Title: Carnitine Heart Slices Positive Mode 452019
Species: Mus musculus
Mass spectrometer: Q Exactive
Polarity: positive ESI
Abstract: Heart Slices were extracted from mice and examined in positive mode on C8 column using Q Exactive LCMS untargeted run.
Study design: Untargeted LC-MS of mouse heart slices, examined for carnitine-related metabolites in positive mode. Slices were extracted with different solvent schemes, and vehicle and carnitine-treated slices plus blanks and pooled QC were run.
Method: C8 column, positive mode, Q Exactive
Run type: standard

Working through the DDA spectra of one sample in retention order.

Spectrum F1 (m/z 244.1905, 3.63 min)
226.1802;100 [C13H24NO2+] 161.0816;41 95.0857;30 [C7H11+] 184.8889;29
81.0703;26 [C6H9+] 83.0861;26 [C6H11+] 55.0550;26 [C4H7+] 202.1092;25
57.0706;25 [C4H9+] 242.2840;22 226.2164;20 69.0704;19 [C5H9+]
227.1833;19 67.0548;18 [C5H7+] 163.1479;10 [C12H19+] 107.0859;10 [C8H11+]
180.1749;10 [C12H22N+] 97.1016;9 [C7H13+]
Call: Composition C13H26NO3+; not identified further.

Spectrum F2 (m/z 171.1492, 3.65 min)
171.1491;100 [C9H19N2O+ (precursor)] 72.0450;81 [C3H6NO+] 89.0714;76 [C3H9N2O+] 93.0577;73 [C6H7N+•]
92.0499;52 [C6H6N+] 83.0860;20 [C6H11+] 55.0550;12 [C4H7+] 153.0701;5
128.9507;4 94.0610;4 98.0715;3 65.0392;3
124.0870;3 59.0611;3 169.0882;3
Call: Likely formula C9H18N2O ([M+H]+, ion C9H19N2O+).
Candidates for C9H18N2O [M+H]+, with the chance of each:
- 3-Cyclohexyl-1,1-dimethylurea, CN(C)C(=O)NC1CCCCC1 0.36
- something else 0.64

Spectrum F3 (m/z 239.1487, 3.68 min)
89.0601;100 [C4H9O2+] 133.0858;53 [C6H13O3+] 81.0704;37 [C6H9+] 95.0860;36 [C7H11+]
69.0704;34 [C5H9+] 57.0707;30 [C4H9+] 67.0550;30 [C5H7+] 83.0861;27 [C6H11+]
55.0550;20 [C4H7+] 97.1018;19 [C7H13+] 109.1014;19 [C8H13+] 59.0500;18 [C3H7O+]
121.1013;11 [C9H13+] 97.0763;9 195.1234;9 [C8H19O5+] 93.0701;8 [C7H9+]
85.0653;8 [C5H9O+] 237.2214;8
Call: Likely formula C10H22O6 ([M+H]+, ion C10H23O6+).
Candidates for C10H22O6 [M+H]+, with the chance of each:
- pentaethylene glycol, OCCOCCOCCOCCOCCO 0.15
- something else 0.85

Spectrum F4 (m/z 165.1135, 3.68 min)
124.0871;100 [C6H10N3+] 165.1136;51 [C8H13N4+ (precursor)] 83.0609;43 [C4H7N2+] 148.0869;29 [C8H10N3+]
163.0978;25 122.0715;22 [C6H8N3+] 125.0823;22 [C5H9N4+] 107.0607;18 [C6H7N2+]
142.9669;15 81.0453;14 [C4H5N2+] 54.0346;10 [C3H4N+] 59.0611;9 [C2H7N2+]
123.0792;8 123.0919;8 [C7H11N2+] 82.0530;7 135.1043;7
136.0871;7 [C7H10N3+] 125.0713;7
Call: Composition C8H13N4+; not identified further.

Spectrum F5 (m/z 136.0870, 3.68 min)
136.0868;100 [C7H10N3+ (precursor)] 109.0763;44 [C6H9N2+] 95.0608;39 [C5H7N2+] 96.0687;19
68.0501;19 [C4H6N+] 96.0561;19 [C4H6N3+] 134.0713;17 110.0715;15 [C5H8N3+]
56.0502;14 [C3H6N+] 93.0451;11 [C5H5N2+] 91.0547;10 97.0766;9 [C5H9N2+]
54.0345;8 [C3H4N+] 94.0654;7 [C6H8N+] 69.0454;7 [C3H5N2+] 67.0298;7 [C3H3N2+]
109.0110;7 81.0453;7 [C4H5N2+]
Call: Composition C7H10N3+; not identified further.

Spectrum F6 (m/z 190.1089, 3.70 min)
190.1090;100 [C9H12N5+ (precursor)] 149.0819;89 [C7H9N4+] 148.0868;70 [C8H10N3+] 107.0608;59 [C6H7N2+]
110.0715;31 [C5H8N3+] 108.0562;31 [C5H6N3+] 173.0819;29 [C9H9N4+] 172.0867;28
122.0714;28 [C6H8N3+] 135.1167;23 150.0894;22 [C7H10N4+•] 109.0764;20 [C6H9N2+]
151.0977;19 [C7H11N4+] 81.0452;18 [C4H5N2+] 150.1026;17 [C8H12N3+] 163.0980;16 [C8H11N4+]
120.9649;16 80.0501;14 [C5H6N+]
Call: Composition C9H12N5+; not identified further.

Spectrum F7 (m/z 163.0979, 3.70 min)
163.0978;100 [C8H11N4+ (precursor)] 122.0715;58 [C6H8N3+] 81.0453;33 [C4H5N2+] 54.0346;28 [C3H4N+]
82.0530;26 83.0609;25 [C4H7N2+] 123.0797;23 [C6H9N3+•] 136.0869;17 [C7H10N3+]
148.0868;16 124.0874;16 [C6H10N3+] 120.0559;13 [C6H6N3+] 95.0608;13 [C5H7N2+]
121.0635;12 [C6H7N3+•] 161.0822;11 107.0607;10 [C6H7N2+] 135.1042;9
121.0761;8 [C7H9N2+] 140.0817;7
Call: Composition C8H11N4+; not identified further.

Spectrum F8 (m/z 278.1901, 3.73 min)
278.1898;100 [C20H24N+ (precursor)] 91.0546;44 [C7H7+] 117.0700;32 [C9H9+] 105.0702;32 [C8H9+]
233.1322;29 [C18H17+] 191.0855;18 [C15H11+] 204.0436;15 124.0871;14
84.0813;12 [C5H10N+] 218.1089;11 [C17H14+•] 205.1009;10 [C16H13+] 108.0447;10
155.0855;9 [C12H11+] 156.0113;8 179.0855;6 [C14H11+] 234.1355;6
92.0498;5 [C6H6N+] 129.0697;4 [C10H9+]
Call: Composition C20H24N+; not identified further. Likely class: Dibenzocycloheptenes.

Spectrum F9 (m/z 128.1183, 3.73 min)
111.0919;100 [C6H11N2+] 70.0657;48 [C4H8N+] 59.0611;29 [C2H7N2+] 126.1026;23
85.0765;21 [C4H9N2+] 68.0501;14 [C4H6N+] 128.1183;13 [C6H14N3+ (precursor)] 81.0453;11
84.0812;9 [C5H10N+] 84.0449;9 86.0605;9 60.0451;8
58.0658;8 [C3H8N+] 82.0656;7 [C5H8N+] 109.0763;7 83.0609;7 [C4H7N2+]
112.0951;6 126.0663;6
Call: Composition C6H14N3+; not identified further.

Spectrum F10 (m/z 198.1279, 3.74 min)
91.0546;100 [C7H7+] 74.0970;51 100.0761;16 198.1280;14 [C14H16N+ (precursor)]
110.0714;9 113.0824;9 55.0549;8 [C4H7+] 92.0580;7
83.0861;7 [C6H11+] 72.0450;6 70.0656;6 [C4H8N+] 69.0705;6 [C5H9+]
115.9640;6 81.0704;6 [C6H9+] 137.0821;5 179.0925;5
155.0925;5 151.0979;5
Call: Composition C14H16N+; not identified further.

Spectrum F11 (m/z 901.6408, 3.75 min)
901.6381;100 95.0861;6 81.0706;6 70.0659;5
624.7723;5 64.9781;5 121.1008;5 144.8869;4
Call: Not annotated.

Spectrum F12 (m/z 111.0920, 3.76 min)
111.0919;100 [C6H11N2+ (precursor)] 70.0658;45 [C4H8N+] 83.0609;21 [C4H7N2+] 88.0048;20
69.0453;20 [C3H5N2+] 68.0501;19 [C4H6N+] 87.0046;14 109.0763;11
77.9993;9 71.0610;8 [C3H7N2+] 89.0024;8 85.0764;7 [C4H9N2+]
78.9993;6 97.0098;5 95.0607;5 [C5H7N2+] 93.0451;5
54.0346;4 [C3H4N+] 56.0502;2
Call: Composition C6H11N2+; not identified further.

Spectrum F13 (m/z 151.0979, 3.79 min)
111.0794;100 110.0716;91 [C5H8N3+] 88.0047;88 151.0975;85 [C7H11N4+ (precursor)]
111.0204;83 109.0763;39 [C6H9N2+] 112.0874;36 [C5H10N3+] 149.0820;34
68.0501;29 [C4H6N+] 122.0714;26 [C6H8N3+] 67.0297;26 [C3H3N2+] 69.0453;24 [C3H5N2+]
124.0871;23 [C6H10N3+] 115.9642;23 83.0609;20 [C4H7N2+] 110.0837;20
112.0181;19 111.0912;18 [C6H11N2+]
Call: Composition C7H11N4+; not identified further.

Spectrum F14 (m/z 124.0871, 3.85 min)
124.0871;100 [C6H10N3+ (precursor)] 83.0609;11 [C4H7N2+] 107.0607;4 [C6H7N2+] 122.0716;4
81.0452;2 [C4H5N2+] 59.0611;2 [C2H7N2+] 68.0501;2 [C4H6N+] 84.0561;1 [C3H6N3+]
97.0764;1 [C5H9N2+] 82.0658;1 [C5H8N+] 84.0449;1 56.0502;1 [C3H6N+]
Call: Composition C6H10N3+; not identified further.

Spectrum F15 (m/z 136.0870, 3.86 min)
136.0868;100 [C7H10N3+ (precursor)] 109.0763;39 [C6H9N2+] 95.0608;38 [C5H7N2+] 96.0687;23
134.0714;20 96.0560;18 [C4H6N3+] 110.0717;17 [C5H8N3+] 56.0502;17 [C3H6N+]
68.0501;17 [C4H6N+] 93.0452;10 [C5H5N2+] 54.0346;9 [C3H4N+] 91.0546;8
69.0453;8 [C3H5N2+] 97.0765;8 [C5H9N2+] 97.0639;6 83.0608;6 [C4H7N2+]
94.0655;6 [C6H8N+] 119.0606;6 [C7H7N2+]
Call: Composition C7H10N3+; not identified further.

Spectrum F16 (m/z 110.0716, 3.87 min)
110.0715;100 [C5H8N3+ (precursor)] 69.0453;15 [C3H5N2+] 88.0047;14 70.0657;14 [C4H8N+]
68.0500;11 [C4H6N+] 87.0045;8 83.0608;5 [C4H7N2+] 77.9993;3
89.0024;3 93.0451;3 [C5H5N2+] 78.9995;3 97.0098;3
108.0559;2 71.0611;1 [C3H7N2+] 95.0608;1 56.0502;1 [C3H6N+]
94.0656;1 82.0654;1
Call: Composition C5H8N3+; not identified further.

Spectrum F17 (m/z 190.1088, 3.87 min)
149.0819;100 [C7H9N4+] 190.1088;98 [C9H12N5+ (precursor)] 148.0866;84 [C8H10N3+] 107.0606;55 [C6H7N2+]
110.0715;37 [C5H8N3+] 108.0560;34 [C5H6N3+] 173.0823;24 [C9H9N4+] 109.0763;23 [C6H9N2+]
150.0895;22 122.0713;22 [C6H8N3+] 163.0980;20 [C8H11N4+] 172.0867;20
81.0452;20 [C4H5N2+] 111.0796;19 80.0500;19 [C5H6N+] 150.1025;18 [C8H12N3+]
135.1168;18 67.0296;16 [C3H3N2+]
Call: Composition C9H12N5+; not identified further.

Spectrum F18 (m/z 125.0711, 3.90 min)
83.0608;100 [C4H7N2+] 125.0711;33 [C6H9N2O+ (precursor)] 68.0502;32 [C4H6N+] 81.0452;31 [C4H5N2+]
59.0610;30 [C2H7N2+] 107.0607;27 [C6H7N2+] 109.0761;19 84.0561;18
85.0766;16 97.0763;14 [C5H9N2+] 82.0656;13 [C5H8N+] 123.0917;12
84.0449;10 [C4H6NO+] 56.0502;10 [C3H6N+] 84.0811;9 54.0344;9 [C3H4N+]
70.0658;6 [C4H8N+] 80.0500;6 [C5H6N+]
Call: Composition C6H9N2O+; not identified further.

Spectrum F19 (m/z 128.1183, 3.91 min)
111.0919;100 [C6H11N2+] 70.0657;53 [C4H8N+] 59.0611;30 [C2H7N2+] 126.1026;29
85.0765;25 [C4H9N2+] 128.1181;15 [C6H14N3+ (precursor)] 68.0501;14 [C4H6N+] 81.0452;10
84.0814;9 [C5H10N+] 58.0658;9 [C3H8N+] 86.0605;9 109.0763;9
83.0609;8 [C4H7N2+] 60.0451;7 112.0951;7 126.0663;6
84.0450;6 72.0814;6 [C4H10N+]
Call: Composition C6H14N3+; not identified further.

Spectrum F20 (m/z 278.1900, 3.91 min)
278.1898;100 [C20H24N+ (precursor)] 91.0546;44 [C7H7+] 105.0702;33 [C8H9+] 117.0700;32 [C9H9+]
233.1322;27 [C18H17+] 191.0855;18 [C15H11+] 204.0435;12 124.0870;11
84.0812;11 [C5H10N+] 218.1089;10 [C17H14+•] 155.0854;9 [C12H11+] 108.0447;8
205.1011;8 [C16H13+] 156.0112;6 129.0701;6 [C10H9+] 58.0659;5 [C3H8N+]
149.0233;5 234.1354;4
Call: Composition C20H24N+; not identified further. Likely class: Dibenzocycloheptenes.

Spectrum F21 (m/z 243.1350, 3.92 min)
161.0822;100 [C8H9N4+] 226.1804;91 202.1086;83 [C10H12N5+] 184.8887;73
243.1358;51 [C12H15N6+ (precursor)] 81.0703;35 [C6H9+] 134.0710;34 [C7H8N3+] 95.0858;32 [C7H11+]
83.0860;31 [C6H11+] 57.0706;31 [C4H9+] 241.1217;30 241.1026;30
55.0549;29 [C4H7+] 67.0548;27 [C5H7+] 226.2162;27 81.0451;25 [C4H5N2+]
175.0976;25 [C9H11N4+] 200.0928;25 [C10H10N5+]
Call: Composition C12H15N6+; not identified further. This ion alone may not settle the call.

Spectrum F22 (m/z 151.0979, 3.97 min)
111.0794;100 151.0975;93 [C7H11N4+ (precursor)] 110.0716;91 [C5H8N3+] 111.0204;63
88.0046;61 149.0820;43 109.0763;41 [C6H9N2+] 112.0873;37 [C5H10N3+]
68.0501;31 [C4H6N+] 124.0870;28 [C6H10N3+] 122.0714;26 [C6H8N3+] 83.0609;25 [C4H7N2+]
67.0297;23 [C3H3N2+] 69.0453;22 [C3H5N2+] 110.0836;22 115.9643;20
70.0657;20 [C4H8N+] 111.0913;19 [C6H11N2+]
Call: Composition C7H11N4+; not identified further.

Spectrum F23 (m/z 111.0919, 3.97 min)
111.0919;100 [C6H11N2+ (precursor)] 70.0657;46 [C4H8N+] 83.0609;41 [C4H7N2+] 69.0453;32 [C3H5N2+]
88.0047;25 68.0501;21 [C4H6N+] 109.0763;11 89.0023;11
87.0046;10 97.0099;9 85.0766;9 [C4H9N2+] 71.0609;9 [C3H7N2+]
95.0608;8 [C5H7N2+] 93.0452;6 56.0502;6 [C3H6N+] 54.0345;5 [C3H4N+]
77.9994;5 78.9994;4
Call: Composition C6H11N2+; not identified further.

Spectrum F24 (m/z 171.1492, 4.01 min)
171.1489;100 [C9H19N2O+ (precursor)] 89.0713;79 [C3H9N2O+] 72.0449;77 [C3H6NO+] 93.0577;71 [C6H7N+•]
92.0499;52 [C6H6N+] 83.0861;19 [C6H11+] 55.0550;14 [C4H7+] 124.0870;6
59.0610;6 [C2H7N2+] 98.0719;5 94.0608;5 83.0607;5 [C4H7N2+]
65.0392;4 [C5H5+] 153.0694;4 111.0916;4 [C6H11N2+] 72.0813;3
70.0656;3 56.0502;2
Call: Likely formula C9H18N2O ([M+H]+, ion C9H19N2O+).
Candidates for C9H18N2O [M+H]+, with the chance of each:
- 3-Cyclohexyl-1,1-dimethylurea, CN(C)C(=O)NC1CCCCC1 0.36
- something else 0.64

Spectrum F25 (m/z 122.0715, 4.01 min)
122.0714;100 [C6H8N3+ (precursor)] 81.0452;34 [C4H5N2+] 83.0608;26 [C4H7N2+] 82.0530;24
95.0607;13 [C5H7N2+] 107.0607;11 54.0345;9 [C3H4N+] 120.0557;7
80.0500;4 [C5H6N+] 68.0501;4 [C4H6N+] 97.0765;3 94.0653;3
56.0502;3 [C3H6N+] 105.0451;2 [C6H5N2+] 95.0497;2 70.0657;2
96.0447;2 93.0451;2 [C5H5N2+]
Call: Composition C6H8N3+; not identified further.

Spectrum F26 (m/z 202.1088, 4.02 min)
161.0821;100 [C8H9N4+] 202.1087;68 [C10H12N5+ (precursor)] 120.0558;33 [C6H6N3+] 134.0712;21 [C7H8N3+]
122.0714;18 [C6H8N3+] 93.0451;18 [C5H5N2+] 162.0890;18 163.0978;14 [C8H11N4+]
95.0608;13 [C5H7N2+] 175.0976;13 [C9H11N4+] 162.9070;12 179.0926;11
200.2007;11 135.0664;11 [C6H7N4+] 68.0502;11 [C4H6N+] 81.0453;10 [C4H5N2+]
136.0867;9 [C7H10N3+] 121.0641;9
Call: Composition C10H12N5+; not identified further.

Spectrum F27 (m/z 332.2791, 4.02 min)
91.0545;100 [C7H7+] 135.1171;85 [C10H15+] 314.0851;78 95.0857;69 [C7H11+]
191.1795;45 107.0858;38 [C8H11+] 58.0659;33 240.2688;29 [C16H34N+]
153.1276;28 [C10H17O+] 121.1017;28 [C9H13+] 109.1008;23 [C8H13+] 80.9482;17
93.0701;16 [C7H9+] 57.0704;14 [C4H9+] 69.0707;14 [C5H9+] 81.0704;13 [C6H9+]
291.8667;12 97.0655;11 [C6H9O+]
Call: Composition C18H38NO4+; not identified further.

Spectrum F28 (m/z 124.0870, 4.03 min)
124.0870;100 [C6H10N3+ (precursor)] 83.0609;11 [C4H7N2+] 122.0713;5 81.0452;4 [C4H5N2+]
107.0607;3 [C6H7N2+] 82.0531;2 54.0345;1 [C3H4N+] 80.0499;1 [C5H6N+]
59.0611;1 [C2H7N2+] 68.0502;1 [C4H6N+] 82.0657;1 [C5H8N+] 97.0764;1 [C5H9N2+]
84.0562;1 [C3H6N3+] 85.0764;1 [C4H9N2+] 56.0500;1 [C3H6N+] 95.0605;1 [C5H7N2+]
84.0448;1 109.0759;1
Call: Composition C6H10N3+; not identified further.

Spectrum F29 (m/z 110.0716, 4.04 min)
110.0715;100 [C5H8N3+ (precursor)] 69.0453;17 [C3H5N2+] 70.0657;12 [C4H8N+] 68.0501;10 [C4H6N+]
88.0047;10 87.0044;4 83.0609;4 [C4H7N2+] 93.0452;3 [C5H5N2+]
77.9991;2 97.0100;2 89.0023;2 78.9996;2
82.0657;2 71.0610;1 [C3H7N2+] 81.0452;1 [C4H5N2+] 95.0610;1
94.0654;1 108.0560;1
Call: Composition C5H8N3+; not identified further.
